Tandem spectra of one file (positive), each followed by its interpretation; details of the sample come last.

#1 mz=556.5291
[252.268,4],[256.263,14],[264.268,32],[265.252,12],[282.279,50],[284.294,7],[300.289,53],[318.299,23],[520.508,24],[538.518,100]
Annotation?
Ion formula C34H70NO4+; adduct and structure open. Class: Sphingolipids. Elutes at 20.0 min.
Peaks: 538.518 = C34H68NO3+ (loss of H2O); 520.508 = C34H66NO2+ (loss of 2 H2O); 318.299 = C18H40NO3+; 300.289 = C18H38NO2+; 284.294 = C18H38NO+; 282.279 = C18H36NO+; 265.252 = C18H33O+; 264.268 = C18H34N+; 256.263 = C16H34NO+; 252.268 = C17H34N+

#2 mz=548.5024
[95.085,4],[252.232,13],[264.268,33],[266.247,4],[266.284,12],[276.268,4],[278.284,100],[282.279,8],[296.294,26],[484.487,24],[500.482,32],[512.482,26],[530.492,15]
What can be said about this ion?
Lipid: Cer 35:3;O2 (C35H65NO3, [M+H]+). Sum composition; the individual chains are not resolved. Elutes at 20.2 min.
Peaks: 530.492 = C35H64NO2+ (loss of H2O); 512.482 = C35H62NO+ (loss of 2 H2O); 500.482 = C34H62NO+ (loss of CH4O2); 484.487 = C34H62N+ (loss of CH2O2 + H2O); 296.294 = C19H38NO+; 282.279 = C18H36NO+; 278.284 = C19H36N+; 276.268 = C19H34N+; 266.284 = C18H36N+; 266.247 = C17H32NO+; 264.268 = C18H34N+; 252.232 = C16H30NO+; 95.085 = C7H11+

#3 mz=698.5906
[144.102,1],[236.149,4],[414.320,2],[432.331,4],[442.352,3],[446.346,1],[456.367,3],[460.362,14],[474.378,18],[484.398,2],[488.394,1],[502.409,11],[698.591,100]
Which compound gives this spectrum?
DGTS 31:0, C41H79NO7, [M+H]+; DGTS or DGTA betaine lipid by its class-specific fragments. Sum composition; the individual chains are not resolved. Elutes at 20.3 min.
Peaks: 698.591 = C41H80NO7+ (precursor); 502.409 = C28H56NO6+; 488.394 = C27H54NO6+; 484.398 = C28H54NO5+; 474.378 = C26H52NO6+; 460.362 = C25H50NO6+; 456.367 = C26H50NO5+; 446.346 = C24H48NO6+; 442.352 = C25H48NO5+; 432.331 = C23H46NO6+; 414.320 = C23H44NO5+; 236.149 = C10H22NO5+; 144.102 = C7H14NO2+

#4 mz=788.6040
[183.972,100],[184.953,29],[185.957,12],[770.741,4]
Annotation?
No confident match or formula. Elutes at 21.1 min.

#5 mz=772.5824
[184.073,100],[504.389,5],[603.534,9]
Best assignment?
Ion formula C43H83NO8P+; adduct and structure open. Class: Glycerophospholipids. Elutes at 21.1 min.
Peaks: 603.534 = C39H71O4+; 184.073 = C5H15NO4P+

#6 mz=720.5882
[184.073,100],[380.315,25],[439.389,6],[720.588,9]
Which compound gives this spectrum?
Level 3: PC O-32:0 | C40H82NO7P | [M+H]+. Sum composition; the individual chains are not resolved. Elutes at 21.2 min.
Peaks: 720.588 = C40H83NO7P+ (precursor); 380.315 = C23H42NO3+; 184.073 = C5H15NO4P+

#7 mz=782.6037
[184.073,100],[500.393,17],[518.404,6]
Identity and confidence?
Ion formula probably C45H85NO7P+. Elutes at 21.2 min.
Peaks: 184.073 = C5H15NO4P+

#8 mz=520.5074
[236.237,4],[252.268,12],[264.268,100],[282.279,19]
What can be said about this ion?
Ion formula C34H66NO2+; adduct and structure open. Class: Sphingolipids. Elutes at 21.2 min.
Peaks: 282.279 = C18H36NO+; 264.268 = C18H34N+; 252.268 = C17H34N+; 236.237 = C16H30N+

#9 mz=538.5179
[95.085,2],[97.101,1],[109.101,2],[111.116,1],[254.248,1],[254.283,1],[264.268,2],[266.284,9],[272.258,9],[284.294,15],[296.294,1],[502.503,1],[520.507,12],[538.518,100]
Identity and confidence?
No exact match. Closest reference: Cer 34:0;O3 ([M+H]+ 556.5299), shifted by -18.0106 (-H2O). That gives C34H68NO3+. Most simply water lost: an anhydro form, or an in-source dehydration ion of the same compound, position undetermined. Treat the relationship as a lead only. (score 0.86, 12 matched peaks). Elutes at 21.3 min.
Peaks: 538.518 = C34H68NO3+ (precursor); 520.507 = C34H66NO2+ (loss of H2O); 284.294 = C18H38NO+; 272.258 = C16H34NO2+; 266.284 = C18H36N+; 254.283 = C17H36N+; 254.248 = C16H32NO+; 111.116 = C8H15+; 109.101 = C8H13+; 97.101 = C7H13+; 95.085 = C7H11+

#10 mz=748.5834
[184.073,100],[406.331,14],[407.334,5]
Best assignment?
Fragments are those of a phosphatidylcholine. Mass fits PC 33:0, C41H82NO8P, as [M+H]+. Sum composition; the individual chains are not resolved. Elutes at 21.3 min.
Peaks: 406.331 = C25H44NO3+; 184.073 = C5H15NO4P+

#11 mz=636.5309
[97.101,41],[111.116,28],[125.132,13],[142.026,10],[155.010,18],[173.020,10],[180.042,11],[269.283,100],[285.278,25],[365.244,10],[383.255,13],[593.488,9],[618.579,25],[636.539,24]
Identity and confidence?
Lipid PE O-30:0 (C35H74NO6P, [M+H]+); chains and positions are not fixed. Elutes at 21.3 min.
Peaks: 593.488 = C33H70O6P+ (loss of C2H5N); 383.255 = C18H40O6P+; 365.244 = C18H38O5P+; 285.278 = C18H37O2+; 269.283 = C18H37O+; 180.042 = C5H11NO4P+; 173.020 = C3H10O6P+; 155.010 = C3H8O5P+; 142.026 = C2H9NO4P+; 125.132 = C9H17+; 111.116 = C8H15+; 97.101 = C7H13+

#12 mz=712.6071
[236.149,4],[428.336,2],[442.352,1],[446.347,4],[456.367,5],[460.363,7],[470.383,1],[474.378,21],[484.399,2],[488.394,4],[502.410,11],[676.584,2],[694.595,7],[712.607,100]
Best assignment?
[M+H]+ of DGTS 32:0, C42H81NO7 (rule-based lipid annotation). Only the total of carbons and double bonds is known. Elutes at 21.4 min.
Peaks: 712.607 = C42H82NO7+ (precursor); 694.595 = C42H80NO6+ (loss of H2O); 676.584 = C42H78NO5+ (loss of 2 H2O); 502.410 = C28H56NO6+; 488.394 = C27H54NO6+; 484.399 = C28H54NO5+; 474.378 = C26H52NO6+; 470.383 = C27H52NO5+; 460.363 = C25H50NO6+; 456.367 = C26H50NO5+; 446.347 = C24H48NO6+; 442.352 = C25H48NO5+; 428.336 = C24H46NO5+; 236.149 = C10H22NO5+

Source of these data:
Source given for the study: soil microbial community
MS platform: LTQ Orbitrap Velos Pro
Method: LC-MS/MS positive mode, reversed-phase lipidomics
Time: 180 min after wet-up
Material: arid grassland soil
Treatment: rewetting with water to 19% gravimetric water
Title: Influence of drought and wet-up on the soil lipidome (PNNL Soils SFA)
